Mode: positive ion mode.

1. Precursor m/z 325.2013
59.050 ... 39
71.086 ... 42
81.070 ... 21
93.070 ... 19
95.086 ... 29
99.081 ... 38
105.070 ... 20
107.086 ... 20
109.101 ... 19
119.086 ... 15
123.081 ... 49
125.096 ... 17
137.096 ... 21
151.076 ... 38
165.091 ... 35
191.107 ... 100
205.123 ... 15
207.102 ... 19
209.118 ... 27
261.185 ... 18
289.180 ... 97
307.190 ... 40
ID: The ion is C18H29O5+. Confidence 0.97. Retention 4.5 min.
Peaks:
- 307.190 C18H27O4+ (loss of H2O)
- 289.180 C18H25O3+ (loss of 2 H2O)
- 261.185 C17H25O2+ (loss of CH2O2 + H2O)
- 209.118 C12H17O3+ (loss of C6H12O2)
- 207.102 C12H15O3+ (loss of C6H14O2)
- 205.123 C13H17O2+ (loss of C5H12O3)
- 191.107 C12H15O2+ (loss of C6H14O3)
- 165.091 C10H13O2+ (loss of C8H16O3)
- 151.076 C9H11O2+ (loss of C9H18O3)
- 137.096 C9H13O+ (loss of C9H16O4)
- 119.086 C9H11+
- 109.101 C8H13+
- 107.086 C8H11+
- 105.070 C8H9+
- 99.081 C6H11O+
- 95.086 C7H11+
- 93.070 C7H9+
- 81.070 C6H9+
- 71.086 C5H11+
- 59.050 C3H7O+

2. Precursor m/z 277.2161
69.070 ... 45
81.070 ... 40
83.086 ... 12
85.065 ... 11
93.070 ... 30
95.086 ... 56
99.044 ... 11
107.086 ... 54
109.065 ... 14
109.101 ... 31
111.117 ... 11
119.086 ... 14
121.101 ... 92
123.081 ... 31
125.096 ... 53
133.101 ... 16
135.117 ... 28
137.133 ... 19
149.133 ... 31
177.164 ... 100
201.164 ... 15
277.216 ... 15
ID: The ion is C18H29O2+. Class: Prenol lipids. Confidence 1.00. Retention 4.5 min.
Peaks:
- 277.216 C18H29O2+ (precursor)
- 201.164 C15H21+ (loss of C3H8O2)
- 177.164 C13H21+ (loss of C5H8O2)
- 149.133 C11H17+ (loss of C7H12O2)
- 137.133 C10H17+ (loss of C8H12O2)
- 135.117 C10H15+ (loss of C8H14O2)
- 119.086 C9H11+ (loss of C9H18O2)
- 111.117 C8H15+ (loss of C10H14O2)
- 109.101 C8H13+ (loss of C10H16O2)
- 109.065 C7H9O+ (loss of C11H20O)
- 107.086 C8H11+ (loss of C10H18O2)
- 99.044 C5H7O2+ (loss of C13H22)
- 95.086 C7H11+ (loss of C11H18O2)
- 93.070 C7H9+ (loss of C11H20O2)
- 85.065 C5H9O+ (loss of C13H20O)
- 83.086 C6H11+ (loss of C12H18O2)
- 81.070 C6H9+ (loss of C12H20O2)
- 69.070 C5H9+

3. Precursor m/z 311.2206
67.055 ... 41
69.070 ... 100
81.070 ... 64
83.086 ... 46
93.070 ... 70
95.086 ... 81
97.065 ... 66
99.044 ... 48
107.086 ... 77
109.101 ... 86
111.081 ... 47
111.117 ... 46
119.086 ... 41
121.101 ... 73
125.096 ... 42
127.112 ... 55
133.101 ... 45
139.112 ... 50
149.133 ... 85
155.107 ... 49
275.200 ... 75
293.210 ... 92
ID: The ion is C18H31O4+. Confidence 1.00. Retention 4.5 min.
Peaks:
- 293.210 C18H29O3+ (loss of H2O)
- 275.200 C18H27O2+ (loss of 2 H2O)
- 155.107 C9H15O2+ (loss of C9H16O2)
- 149.133 C11H17+ (loss of C7H14O4)
- 139.112 C9H15O+ (loss of C9H16O3)
- 127.112 C8H15O+ (loss of C10H16O3)
- 119.086 C9H11+ (loss of C9H20O4)
- 111.117 C8H15+
- 111.081 C7H11O+
- 109.101 C8H13+
- 107.086 C8H11+
- 99.044 C5H7O2+
- 97.065 C6H9O+
- 95.086 C7H11+
- 93.070 C7H9+
- 83.086 C6H11+
- 81.070 C6H9+
- 69.070 C5H9+
- 67.055 C5H7+

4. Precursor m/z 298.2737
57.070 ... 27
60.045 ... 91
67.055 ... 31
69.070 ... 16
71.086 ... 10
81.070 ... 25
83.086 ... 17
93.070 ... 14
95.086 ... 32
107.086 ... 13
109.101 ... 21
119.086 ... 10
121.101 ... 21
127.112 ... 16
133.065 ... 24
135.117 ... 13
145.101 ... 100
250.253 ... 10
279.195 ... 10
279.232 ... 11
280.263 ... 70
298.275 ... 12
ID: The ion is C18H36NO2+. Confidence 0.99. Retention 4.6 min.
Peaks:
- 298.275 C18H36NO2+ (precursor)
- 280.263 C18H34NO+ (loss of H2O)
- 250.253 C17H32N+ (loss of CH4O2)
- 145.101 C11H13+ (loss of C7H23NO2)
- 135.117 C10H15+ (loss of C8H21NO2)
- 127.112 C8H15O+ (loss of C10H21NO)
- 119.086 C9H11+ (loss of C9H25NO2)
- 109.101 C8H13+ (loss of C10H23NO2)
- 107.086 C8H11+ (loss of C10H25NO2)
- 95.086 C7H11+
- 93.070 C7H9+
- 83.086 C6H11+
- 81.070 C6H9+
- 71.086 C5H11+
- 69.070 C5H9+
- 67.055 C5H7+
- 60.045 C2H6NO+
- 57.070 C4H9+

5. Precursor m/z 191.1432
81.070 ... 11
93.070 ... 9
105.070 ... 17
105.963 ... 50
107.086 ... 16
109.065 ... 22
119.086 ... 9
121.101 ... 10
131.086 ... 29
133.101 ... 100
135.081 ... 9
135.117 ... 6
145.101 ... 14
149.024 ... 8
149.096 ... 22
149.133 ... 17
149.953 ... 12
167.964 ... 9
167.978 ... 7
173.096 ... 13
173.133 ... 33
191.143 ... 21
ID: The ion is C13H19O+. Confidence 1.00. Retention 4.6 min.
Peaks:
- 191.143 C13H19O+ (precursor)
- 173.133 C13H17+ (loss of H2O)
- 149.133 C11H17+ (loss of C2H2O)
- 149.096 C10H13O+ (loss of C3H6)
- 145.101 C11H13+ (loss of C2H6O)
- 135.117 C10H15+ (loss of C3H4O)
- 135.081 C9H11O+ (loss of C4H8)
- 131.086 C10H11+ (loss of C3H8O)
- 119.086 C9H11+ (loss of C4H8O)
- 109.065 C7H9O+ (loss of C6H10)
- 107.086 C8H11+ (loss of C5H8O)
- 105.070 C8H9+ (loss of C5H10O)
- 93.070 C7H9+ (loss of C6H10O)
- 81.070 C6H9+ (loss of C7H10O)

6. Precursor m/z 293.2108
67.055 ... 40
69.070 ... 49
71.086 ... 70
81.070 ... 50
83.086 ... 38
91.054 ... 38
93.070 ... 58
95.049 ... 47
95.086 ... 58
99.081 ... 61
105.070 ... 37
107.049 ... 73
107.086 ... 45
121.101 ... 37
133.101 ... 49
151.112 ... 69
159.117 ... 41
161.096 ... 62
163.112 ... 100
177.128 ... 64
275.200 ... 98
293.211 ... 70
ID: The ion is C18H29O3+. Confidence 1.00. Retention 4.6 min.
Peaks:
- 293.211 C18H29O3+ (precursor)
- 275.200 C18H27O2+ (loss of H2O)
- 177.128 C12H17O+ (loss of C6H12O2)
- 163.112 C11H15O+ (loss of C7H14O2)
- 161.096 C11H13O+ (loss of C7H16O2)
- 159.117 C12H15+ (loss of C6H14O3)
- 151.112 C10H15O+ (loss of C8H14O2)
- 107.086 C8H11+ (loss of C10H18O3)
- 107.049 C7H7O+ (loss of C11H22O2)
- 105.070 C8H9+ (loss of C10H20O3)
- 99.081 C6H11O+ (loss of C12H18O2)
- 95.086 C7H11+ (loss of C11H18O3)
- 95.049 C6H7O+ (loss of C12H22O2)
- 93.070 C7H9+
- 91.054 C7H7+
- 83.086 C6H11+
- 81.070 C6H9+
- 71.086 C5H11+
- 69.070 C5H9+
- 67.055 C5H7+

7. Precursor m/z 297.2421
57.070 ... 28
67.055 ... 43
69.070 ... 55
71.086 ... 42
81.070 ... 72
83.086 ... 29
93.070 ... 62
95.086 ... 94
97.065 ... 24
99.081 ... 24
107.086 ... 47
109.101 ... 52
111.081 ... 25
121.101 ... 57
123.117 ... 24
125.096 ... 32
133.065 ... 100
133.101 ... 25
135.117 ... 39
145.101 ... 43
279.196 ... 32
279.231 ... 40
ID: The ion is C18H33O3+. Confidence 1.00. Retention 4.6 min.
Peaks:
- 279.231 C18H31O2+ (loss of H2O)
- 145.101 C11H13+ (loss of C7H20O3)
- 135.117 C10H15+ (loss of C8H18O3)
- 133.065 C9H9O+ (loss of C9H24O2)
- 123.117 C9H15+ (loss of C9H18O3)
- 111.081 C7H11O+ (loss of C11H22O2)
- 109.101 C8H13+ (loss of C10H20O3)
- 107.086 C8H11+ (loss of C10H22O3)
- 99.081 C6H11O+ (loss of C12H22O2)
- 97.065 C6H9O+
- 95.086 C7H11+
- 93.070 C7H9+
- 83.086 C6H11+
- 81.070 C6H9+
- 71.086 C5H11+
- 69.070 C5H9+
- 67.055 C5H7+
- 57.070 C4H9+

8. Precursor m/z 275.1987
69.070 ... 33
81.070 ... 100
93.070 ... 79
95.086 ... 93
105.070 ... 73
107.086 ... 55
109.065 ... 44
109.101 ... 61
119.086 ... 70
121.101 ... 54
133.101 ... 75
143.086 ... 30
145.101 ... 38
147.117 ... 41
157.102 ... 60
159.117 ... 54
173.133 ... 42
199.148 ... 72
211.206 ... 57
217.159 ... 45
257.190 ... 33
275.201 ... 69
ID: The ion is C18H27O2+. Confidence 0.99. Co-elutes with scan 6, which gives this ion as a fragment: possibly formed in the source. Retention 4.6 min.
Peaks:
- 275.201 C18H27O2+ (precursor)
- 257.190 C18H25O+ (loss of H2O)
- 217.159 C15H21O+ (loss of C3H6O)
- 199.148 C15H19+ (loss of C3H8O2)
- 173.133 C13H17+ (loss of C5H10O2)
- 159.117 C12H15+ (loss of C6H12O2)
- 157.102 C12H13+ (loss of C6H14O2)
- 147.117 C11H15+ (loss of C7H12O2)
- 145.101 C11H13+ (loss of C7H14O2)
- 143.086 C11H11+ (loss of C7H16O2)
- 119.086 C9H11+ (loss of C9H16O2)
- 109.101 C8H13+ (loss of C10H14O2)
- 109.065 C7H9O+ (loss of C11H18O)
- 107.086 C8H11+ (loss of C10H16O2)
- 105.070 C8H9+ (loss of C10H18O2)
- 95.086 C7H11+ (loss of C11H16O2)
- 93.070 C7H9+ (loss of C11H18O2)
- 81.070 C6H9+ (loss of C12H18O2)
- 69.070 C5H9+

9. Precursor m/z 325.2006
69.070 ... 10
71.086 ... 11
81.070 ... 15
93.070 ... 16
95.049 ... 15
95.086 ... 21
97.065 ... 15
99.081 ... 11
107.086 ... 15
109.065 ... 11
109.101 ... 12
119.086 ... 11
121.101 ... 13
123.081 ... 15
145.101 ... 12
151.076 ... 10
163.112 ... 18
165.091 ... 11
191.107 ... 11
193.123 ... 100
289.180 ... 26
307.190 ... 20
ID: The ion is C18H29O5+. Confidence 0.93. Retention 4.6 min.
Peaks:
- 307.190 C18H27O4+ (loss of H2O)
- 289.180 C18H25O3+ (loss of 2 H2O)
- 193.123 C12H17O2+ (loss of C6H12O3)
- 191.107 C12H15O2+ (loss of C6H14O3)
- 165.091 C10H13O2+ (loss of C8H16O3)
- 163.112 C11H15O+ (loss of C7H14O4)
- 151.076 C9H11O2+ (loss of C9H18O3)
- 145.101 C11H13+ (loss of C7H16O5)
- 119.086 C9H11+
- 109.101 C8H13+
- 109.065 C7H9O+
- 107.086 C8H11+
- 99.081 C6H11O+
- 97.065 C6H9O+
- 95.086 C7H11+
- 95.049 C6H7O+
- 93.070 C7H9+
- 81.070 C6H9+
- 71.086 C5H11+
- 69.070 C5H9+

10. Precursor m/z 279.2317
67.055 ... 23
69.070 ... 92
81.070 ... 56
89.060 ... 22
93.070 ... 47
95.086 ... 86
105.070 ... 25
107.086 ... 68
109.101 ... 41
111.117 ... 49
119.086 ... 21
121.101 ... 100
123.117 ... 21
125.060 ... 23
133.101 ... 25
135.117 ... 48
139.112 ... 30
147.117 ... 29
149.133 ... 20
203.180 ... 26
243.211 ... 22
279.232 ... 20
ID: The ion is C18H31O2+. Class: Fatty Acyls. Confidence 1.00. Retention 4.6 min.
Peaks:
- 279.232 C18H31O2+ (precursor)
- 243.211 C18H27+ (loss of 2 H2O)
- 203.180 C15H23+ (loss of C3H8O2)
- 149.133 C11H17+ (loss of C7H14O2)
- 147.117 C11H15+ (loss of C7H16O2)
- 139.112 C9H15O+ (loss of C9H16O)
- 135.117 C10H15+ (loss of C8H16O2)
- 125.060 C7H9O2+ (loss of C11H22)
- 123.117 C9H15+ (loss of C9H16O2)
- 119.086 C9H11+ (loss of C9H20O2)
- 111.117 C8H15+ (loss of C10H16O2)
- 109.101 C8H13+ (loss of C10H18O2)
- 107.086 C8H11+ (loss of C10H20O2)
- 105.070 C8H9+ (loss of C10H22O2)
- 95.086 C7H11+ (loss of C11H20O2)
- 93.070 C7H9+ (loss of C11H22O2)
- 81.070 C6H9+ (loss of C12H22O2)
- 69.070 C5H9+
- 67.055 C5H7+

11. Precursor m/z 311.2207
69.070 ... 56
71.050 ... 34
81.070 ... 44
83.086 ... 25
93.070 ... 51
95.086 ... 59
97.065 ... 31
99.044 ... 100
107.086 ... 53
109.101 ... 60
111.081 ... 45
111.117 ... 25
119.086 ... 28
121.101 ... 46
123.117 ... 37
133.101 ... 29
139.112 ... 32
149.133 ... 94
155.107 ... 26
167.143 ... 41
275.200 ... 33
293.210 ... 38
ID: Tentative composition C18H31O4+. Confidence 0.72. Retention 4.7 min.
Peaks:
- 293.210 C18H29O3+ (loss of H2O)
- 275.200 C18H27O2+ (loss of 2 H2O)
- 167.143 C11H19O+ (loss of C7H12O3)
- 155.107 C9H15O2+ (loss of C9H16O2)
- 149.133 C11H17+ (loss of C7H14O4)
- 139.112 C9H15O+ (loss of C9H16O3)
- 123.117 C9H15+ (loss of C9H16O4)
- 119.086 C9H11+ (loss of C9H20O4)
- 111.117 C8H15+
- 111.081 C7H11O+
- 109.101 C8H13+
- 107.086 C8H11+
- 99.044 C5H7O2+
- 97.065 C6H9O+
- 95.086 C7H11+
- 93.070 C7H9+
- 83.086 C6H11+
- 81.070 C6H9+
- 71.050 C4H7O+
- 69.070 C5H9+

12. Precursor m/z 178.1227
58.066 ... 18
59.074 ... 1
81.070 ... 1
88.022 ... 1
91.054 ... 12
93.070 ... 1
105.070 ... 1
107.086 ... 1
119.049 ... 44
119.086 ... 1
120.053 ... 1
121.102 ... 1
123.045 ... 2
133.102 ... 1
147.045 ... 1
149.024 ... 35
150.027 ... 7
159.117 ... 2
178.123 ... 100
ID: C11H16NO+; most likely C11H16NO as [M]+. No structure assigned. Confidence 0.90. Retention 4.8 min.
Chance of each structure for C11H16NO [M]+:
- (2-formylphenyl)methyl-trimethylazanium, C[N+](C)(C)Cc1ccccc1C=O, p=0.30
- (3-formylphenyl)methyl-trimethylazanium, C[N+](C)(C)Cc1cccc(C=O)c1, p=0.25
- trimethyl(phenacyl)azanium, C[N+](C)(C)CC(=O)c1ccccc1, p=0.09
- none of these, p=0.36
Peaks:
- 178.123 C11H16NO+ (precursor)
- 119.049 C8H7O+ (loss of C3H9N)
- 91.054 C7H7+ (loss of C4H9NO)
- 58.066 C3H8N+ (loss of C8H8O)

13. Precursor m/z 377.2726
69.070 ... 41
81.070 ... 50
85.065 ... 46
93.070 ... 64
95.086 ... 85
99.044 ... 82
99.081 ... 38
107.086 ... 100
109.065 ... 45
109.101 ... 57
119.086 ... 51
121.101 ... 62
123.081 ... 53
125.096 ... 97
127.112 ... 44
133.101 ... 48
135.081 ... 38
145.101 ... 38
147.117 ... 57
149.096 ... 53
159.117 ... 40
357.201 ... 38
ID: Formula only (level 4): C20H40O4S, [M+H]+. Retention 4.8 min.
Peaks:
- 159.117 C12H15+
- 149.096 C10H13O+
- 147.117 C11H15+
- 145.101 C11H13+
- 135.081 C9H11O+
- 127.112 C8H15O+
- 119.086 C9H11+
- 109.101 C8H13+
- 109.065 C7H9O+
- 107.086 C8H11+
- 99.081 C6H11O+
- 99.044 C5H7O2+
- 95.086 C7H11+
- 93.070 C7H9+
- 85.065 C5H9O+
- 81.070 C6H9+
- 69.070 C5H9+

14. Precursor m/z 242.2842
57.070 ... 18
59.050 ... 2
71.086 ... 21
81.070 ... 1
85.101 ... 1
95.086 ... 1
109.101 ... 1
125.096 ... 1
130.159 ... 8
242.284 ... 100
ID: The ion is C16H36N+. Confidence 1.00. Retention 4.8 min.
Peaks:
- 242.284 C16H36N+ (precursor)
- 130.159 C8H20N+ (loss of C8H16)
- 85.101 C6H13+ (loss of C10H23N)
- 71.086 C5H11+ (loss of C11H25N)
- 57.070 C4H9+ (loss of C12H27N)

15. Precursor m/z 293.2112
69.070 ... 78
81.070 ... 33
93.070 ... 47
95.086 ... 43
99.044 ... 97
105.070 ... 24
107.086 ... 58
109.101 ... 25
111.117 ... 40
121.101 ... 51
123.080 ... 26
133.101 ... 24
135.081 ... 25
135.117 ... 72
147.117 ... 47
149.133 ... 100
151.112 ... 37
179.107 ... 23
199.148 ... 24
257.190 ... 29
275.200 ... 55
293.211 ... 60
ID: The ion is C18H29O3+. Confidence 1.00. Retention 4.8 min.
Peaks:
- 293.211 C18H29O3+ (precursor)
- 275.200 C18H27O2+ (loss of H2O)
- 257.190 C18H25O+ (loss of 2 H2O)
- 199.148 C15H19+ (loss of C3H10O3)
- 179.107 C11H15O2+ (loss of C7H14O)
- 151.112 C10H15O+ (loss of C8H14O2)
- 149.133 C11H17+ (loss of C7H12O3)
- 147.117 C11H15+ (loss of C7H14O3)
- 135.117 C10H15+ (loss of C8H14O3)
- 135.081 C9H11O+ (loss of C9H18O2)
- 111.117 C8H15+ (loss of C10H14O3)
- 109.101 C8H13+ (loss of C10H16O3)
- 107.086 C8H11+ (loss of C10H18O3)
- 105.070 C8H9+ (loss of C10H20O3)
- 99.044 C5H7O2+ (loss of C13H22O)
- 95.086 C7H11+ (loss of C11H18O3)
- 93.070 C7H9+
- 81.070 C6H9+
- 69.070 C5H9+

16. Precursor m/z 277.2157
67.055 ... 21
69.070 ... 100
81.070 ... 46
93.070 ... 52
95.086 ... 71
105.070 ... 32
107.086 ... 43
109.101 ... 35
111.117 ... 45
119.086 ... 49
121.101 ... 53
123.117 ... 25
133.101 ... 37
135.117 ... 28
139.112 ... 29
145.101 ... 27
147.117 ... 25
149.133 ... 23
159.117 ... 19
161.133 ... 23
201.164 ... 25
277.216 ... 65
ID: The ion is C18H29O2+. Confidence 1.00. Retention 4.9 min.
Peaks:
- 277.216 C18H29O2+ (precursor)
- 201.164 C15H21+ (loss of C3H8O2)
- 161.133 C12H17+ (loss of C6H12O2)
- 159.117 C12H15+ (loss of C6H14O2)
- 149.133 C11H17+ (loss of C7H12O2)
- 147.117 C11H15+ (loss of C7H14O2)
- 145.101 C11H13+ (loss of C7H16O2)
- 139.112 C9H15O+ (loss of C9H14O)
- 135.117 C10H15+ (loss of C8H14O2)
- 123.117 C9H15+ (loss of C9H14O2)
- 119.086 C9H11+ (loss of C9H18O2)
- 111.117 C8H15+ (loss of C10H14O2)
- 109.101 C8H13+ (loss of C10H16O2)
- 107.086 C8H11+ (loss of C10H18O2)
- 105.070 C8H9+ (loss of C10H20O2)
- 95.086 C7H11+ (loss of C11H18O2)
- 93.070 C7H9+ (loss of C11H20O2)
- 81.070 C6H9+ (loss of C12H20O2)
- 69.070 C5H9+
- 67.055 C5H7+

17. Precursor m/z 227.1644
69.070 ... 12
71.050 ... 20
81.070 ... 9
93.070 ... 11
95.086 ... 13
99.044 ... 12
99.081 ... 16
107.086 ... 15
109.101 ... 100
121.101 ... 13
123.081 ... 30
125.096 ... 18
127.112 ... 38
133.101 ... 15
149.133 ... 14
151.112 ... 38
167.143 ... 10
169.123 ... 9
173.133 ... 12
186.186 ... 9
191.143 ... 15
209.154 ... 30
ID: C13H23O3+; most likely C13H22O3 as [M+H]+. No structure assigned. Confidence 0.88. Retention 4.9 min.
Chance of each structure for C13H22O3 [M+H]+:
- 6,6-dimethyl-2,5,10-undecanetrione, CC(=O)CCCC(C)(C)C(=O)CCC(C)=O, p=0.19
- none of these, p=0.81
Peaks:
- 209.154 C13H21O2+ (loss of H2O)
- 191.143 C13H19O+ (loss of 2 H2O)
- 173.133 C13H17+ (loss of 3 H2O)
- 169.123 C10H17O2+ (loss of C3H6O)
- 167.143 C11H19O+ (loss of C2H4O2)
- 151.112 C10H15O+ (loss of C3H8O2)
- 149.133 C11H17+ (loss of C2H6O3)
- 127.112 C8H15O+ (loss of C5H8O2)
- 109.101 C8H13+ (loss of C5H10O3)
- 107.086 C8H11+ (loss of C5H12O3)
- 99.081 C6H11O+ (loss of C7H12O2)
- 99.044 C5H7O2+ (loss of C8H16O)
- 95.086 C7H11+ (loss of C6H12O3)
- 93.070 C7H9+ (loss of C6H14O3)
- 81.070 C6H9+ (loss of C7H14O3)
- 71.050 C4H7O+ (loss of C9H16O2)
- 69.070 C5H9+ (loss of C8H14O3)

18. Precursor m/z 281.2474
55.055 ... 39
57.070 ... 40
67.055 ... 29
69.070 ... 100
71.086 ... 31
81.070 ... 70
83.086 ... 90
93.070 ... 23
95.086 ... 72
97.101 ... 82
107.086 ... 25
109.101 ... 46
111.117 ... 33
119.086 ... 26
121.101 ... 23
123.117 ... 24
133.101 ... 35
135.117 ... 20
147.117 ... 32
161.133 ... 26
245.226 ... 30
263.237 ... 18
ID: The ion is C18H33O2+. Class: Fatty Acyls. Confidence 1.00. Retention 5.0 min.
Peaks:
- 263.237 C18H31O+ (loss of H2O)
- 245.226 C18H29+ (loss of 2 H2O)
- 147.117 C11H15+ (loss of C7H18O2)
- 135.117 C10H15+ (loss of C8H18O2)
- 123.117 C9H15+ (loss of C9H18O2)
- 119.086 C9H11+ (loss of C9H22O2)
- 111.117 C8H15+ (loss of C10H18O2)
- 109.101 C8H13+ (loss of C10H20O2)
- 107.086 C8H11+ (loss of C10H22O2)
- 97.101 C7H13+ (loss of C11H20O2)
- 95.086 C7H11+ (loss of C11H22O2)
- 93.070 C7H9+ (loss of C11H24O2)
- 83.086 C6H11+ (loss of C12H22O2)
- 81.070 C6H9+
- 71.086 C5H11+
- 69.070 C5H9+
- 67.055 C5H7+
- 57.070 C4H9+
- 55.055 C4H7+

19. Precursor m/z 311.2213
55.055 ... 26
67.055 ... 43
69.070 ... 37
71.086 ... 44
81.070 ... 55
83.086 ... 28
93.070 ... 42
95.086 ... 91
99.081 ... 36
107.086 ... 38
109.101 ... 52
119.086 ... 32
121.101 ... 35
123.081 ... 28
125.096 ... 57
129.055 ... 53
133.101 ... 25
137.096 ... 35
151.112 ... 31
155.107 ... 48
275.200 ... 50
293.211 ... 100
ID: The ion is C18H31O4+. Confidence 1.00. Retention 5.0 min.
Peaks:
- 293.211 C18H29O3+ (loss of H2O)
- 275.200 C18H27O2+ (loss of 2 H2O)
- 155.107 C9H15O2+ (loss of C9H16O2)
- 151.112 C10H15O+ (loss of C8H16O3)
- 137.096 C9H13O+ (loss of C9H18O3)
- 129.055 C6H9O3+ (loss of C12H22O)
- 119.086 C9H11+ (loss of C9H20O4)
- 109.101 C8H13+
- 107.086 C8H11+
- 99.081 C6H11O+
- 95.086 C7H11+
- 93.070 C7H9+
- 83.086 C6H11+
- 81.070 C6H9+
- 71.086 C5H11+
- 69.070 C5H9+
- 67.055 C5H7+
- 55.055 C4H7+

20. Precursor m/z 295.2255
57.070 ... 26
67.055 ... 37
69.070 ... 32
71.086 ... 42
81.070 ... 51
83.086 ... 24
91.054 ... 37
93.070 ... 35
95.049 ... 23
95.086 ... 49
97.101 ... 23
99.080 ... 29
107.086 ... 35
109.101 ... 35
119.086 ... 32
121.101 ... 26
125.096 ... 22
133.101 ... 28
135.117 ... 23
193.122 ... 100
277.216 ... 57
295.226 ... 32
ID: The ion is C18H31O3+. Confidence 1.00. Retention 5.0 min.
Peaks:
- 295.226 C18H31O3+ (precursor)
- 277.216 C18H29O2+ (loss of H2O)
- 193.122 C12H17O2+ (loss of C6H14O)
- 135.117 C10H15+ (loss of C8H16O3)
- 119.086 C9H11+ (loss of C9H20O3)
- 109.101 C8H13+ (loss of C10H18O3)
- 107.086 C8H11+ (loss of C10H20O3)
- 99.080 C6H11O+ (loss of C12H20O2)
- 97.101 C7H13+ (loss of C11H18O3)
- 95.086 C7H11+
- 95.049 C6H7O+
- 93.070 C7H9+
- 91.054 C7H7+
- 83.086 C6H11+
- 81.070 C6H9+
- 71.086 C5H11+
- 69.070 C5H9+
- 67.055 C5H7+
- 57.070 C4H9+

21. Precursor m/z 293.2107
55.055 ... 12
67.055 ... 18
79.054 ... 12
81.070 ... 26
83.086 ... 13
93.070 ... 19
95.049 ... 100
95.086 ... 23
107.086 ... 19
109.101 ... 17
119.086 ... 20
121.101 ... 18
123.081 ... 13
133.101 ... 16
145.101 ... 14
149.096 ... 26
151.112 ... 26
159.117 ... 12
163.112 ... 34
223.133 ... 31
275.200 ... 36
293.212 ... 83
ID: The ion is C18H29O3+. Confidence 1.00. Retention 5.0 min.
Peaks:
- 293.212 C18H29O3+ (precursor)
- 275.200 C18H27O2+ (loss of H2O)
- 223.133 C13H19O3+ (loss of C5H10)
- 163.112 C11H15O+ (loss of C7H14O2)
- 159.117 C12H15+ (loss of C6H14O3)
- 151.112 C10H15O+ (loss of C8H14O2)
- 149.096 C10H13O+ (loss of C8H16O2)
- 145.101 C11H13+ (loss of C7H16O3)
- 119.086 C9H11+ (loss of C9H18O3)
- 109.101 C8H13+ (loss of C10H16O3)
- 107.086 C8H11+ (loss of C10H18O3)
- 95.086 C7H11+ (loss of C11H18O3)
- 95.049 C6H7O+ (loss of C12H22O2)
- 93.070 C7H9+
- 83.086 C6H11+
- 81.070 C6H9+
- 79.054 C6H7+
- 67.055 C5H7+
- 55.055 C4H7+

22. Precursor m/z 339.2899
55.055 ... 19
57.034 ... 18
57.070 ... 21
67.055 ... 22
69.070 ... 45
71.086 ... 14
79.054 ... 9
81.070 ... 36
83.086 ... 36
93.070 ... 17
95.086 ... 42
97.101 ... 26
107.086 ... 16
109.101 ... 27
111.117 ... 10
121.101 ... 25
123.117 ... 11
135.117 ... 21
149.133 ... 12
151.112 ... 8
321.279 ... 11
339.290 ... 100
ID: The ion is C21H39O3+. May be an in-source fragment. Confidence 1.00. Retention 5.1 min.
Peaks:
- 339.290 C21H39O3+ (precursor)
- 321.279 C21H37O2+ (loss of H2O)
- 151.112 C10H15O+ (loss of C11H24O2)
- 149.133 C11H17+ (loss of C10H22O3)
- 135.117 C10H15+
- 123.117 C9H15+
- 111.117 C8H15+
- 109.101 C8H13+
- 107.086 C8H11+
- 97.101 C7H13+
- 95.086 C7H11+
- 93.070 C7H9+
- 83.086 C6H11+
- 81.070 C6H9+
- 79.054 C6H7+
- 71.086 C5H11+
- 69.070 C5H9+
- 67.055 C5H7+
- 57.070 C4H9+
- 57.034 C3H5O+
- 55.055 C4H7+

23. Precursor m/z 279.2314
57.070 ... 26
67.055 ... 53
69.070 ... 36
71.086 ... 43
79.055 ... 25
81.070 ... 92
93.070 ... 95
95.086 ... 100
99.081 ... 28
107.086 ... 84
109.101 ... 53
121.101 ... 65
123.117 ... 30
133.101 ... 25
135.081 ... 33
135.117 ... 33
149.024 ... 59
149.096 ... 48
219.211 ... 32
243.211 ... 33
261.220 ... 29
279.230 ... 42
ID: The ion is C18H31O2+. Class: Fatty Acyls. Confidence 1.00. Retention 5.1 min.
Peaks:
- 279.230 C18H31O2+ (precursor)
- 243.211 C18H27+ (loss of 2 H2O)
- 219.211 C16H27+ (loss of C2H4O2)
- 149.096 C10H13O+ (loss of C8H18O)
- 135.117 C10H15+ (loss of C8H16O2)
- 135.081 C9H11O+ (loss of C9H20O)
- 123.117 C9H15+ (loss of C9H16O2)
- 109.101 C8H13+ (loss of C10H18O2)
- 107.086 C8H11+ (loss of C10H20O2)
- 99.081 C6H11O+ (loss of C12H20O)
- 95.086 C7H11+ (loss of C11H20O2)
- 93.070 C7H9+ (loss of C11H22O2)
- 81.070 C6H9+ (loss of C12H22O2)
- 79.055 C6H7+
- 71.086 C5H11+
- 69.070 C5H9+
- 67.055 C5H7+
- 57.070 C4H9+

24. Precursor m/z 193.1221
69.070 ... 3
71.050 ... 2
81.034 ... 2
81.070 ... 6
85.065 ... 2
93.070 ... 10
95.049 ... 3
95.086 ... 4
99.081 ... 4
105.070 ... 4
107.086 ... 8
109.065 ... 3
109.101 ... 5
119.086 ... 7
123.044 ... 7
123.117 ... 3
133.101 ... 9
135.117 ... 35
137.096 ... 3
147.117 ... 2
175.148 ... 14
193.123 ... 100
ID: The ion is C12H17O2+. Confidence 1.00. Retention 5.1 min.
Peaks:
- 193.123 C12H17O2+ (precursor)
- 147.117 C11H15+ (loss of CH2O2)
- 137.096 C9H13O+ (loss of C3H4O)
- 135.117 C10H15+ (loss of C2H2O2)
- 123.117 C9H15+ (loss of C3H2O2)
- 123.044 C7H7O2+ (loss of C5H10)
- 119.086 C9H11+ (loss of C3H6O2)
- 109.101 C8H13+ (loss of C4H4O2)
- 109.065 C7H9O+ (loss of C5H8O)
- 107.086 C8H11+ (loss of C4H6O2)
- 105.070 C8H9+ (loss of C4H8O2)
- 99.081 C6H11O+ (loss of C6H6O)
- 95.086 C7H11+ (loss of C5H6O2)
- 95.049 C6H7O+ (loss of C6H10O)
- 93.070 C7H9+ (loss of C5H8O2)
- 85.065 C5H9O+ (loss of C7H8O)
- 81.070 C6H9+ (loss of C6H8O2)
- 81.034 C5H5O+ (loss of C7H12O)
- 71.050 C4H7O+ (loss of C8H10O)
- 69.070 C5H9+ (loss of C7H8O2)

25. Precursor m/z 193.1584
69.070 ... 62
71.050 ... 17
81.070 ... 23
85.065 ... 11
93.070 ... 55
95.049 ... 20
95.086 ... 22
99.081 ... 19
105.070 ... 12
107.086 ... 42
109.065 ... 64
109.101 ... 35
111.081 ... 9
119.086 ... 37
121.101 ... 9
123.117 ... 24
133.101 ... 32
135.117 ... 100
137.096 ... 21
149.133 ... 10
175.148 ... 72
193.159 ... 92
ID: The ion is C13H21O+. Confidence 1.00. Retention 5.2 min.
Chance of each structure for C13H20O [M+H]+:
- Ionone, CC(=O)C=CC1C(C)=CCCC1(C)C, p=0.39
- pseudoionone, CC(=O)C=CC=C(C)CCC=C(C)C, p=0.10
- 7-methyl-4-propan-2-yl-1,3,3a,4,5,7a-hexahydroinden-2-one, CC1=CCC(C(C)C)C2CC(=O)CC12, p=0.04
- none of these, p=0.47
Peaks:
- 193.159 C13H21O+ (precursor)
- 175.148 C13H19+ (loss of H2O)
- 149.133 C11H17+ (loss of C2H4O)
- 137.096 C9H13O+ (loss of C4H8)
- 135.117 C10H15+ (loss of C3H6O)
- 123.117 C9H15+ (loss of C4H6O)
- 119.086 C9H11+ (loss of C4H10O)
- 111.081 C7H11O+ (loss of C6H10)
- 109.101 C8H13+ (loss of C5H8O)
- 109.065 C7H9O+ (loss of C6H12)
- 107.086 C8H11+ (loss of C5H10O)
- 105.070 C8H9+ (loss of C5H12O)
- 99.081 C6H11O+ (loss of C7H10)
- 95.086 C7H11+ (loss of C6H10O)
- 95.049 C6H7O+ (loss of C7H14)
- 93.070 C7H9+ (loss of C6H12O)
- 85.065 C5H9O+ (loss of C8H12)
- 81.070 C6H9+ (loss of C7H12O)
- 71.050 C4H7O+ (loss of C9H14)
- 69.070 C5H9+ (loss of C8H12O)

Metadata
Organism: Homo sapiens
Mass spectrometer: Q Exactive
Study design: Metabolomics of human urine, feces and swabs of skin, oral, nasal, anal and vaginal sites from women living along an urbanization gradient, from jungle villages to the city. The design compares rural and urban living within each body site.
Extract: ethanol-water (9:1)
Material: vagina
Clinical group: healthy
Method: C18 positive ESI, Q Exactive
Title: Amerindians UrbanizationGradient
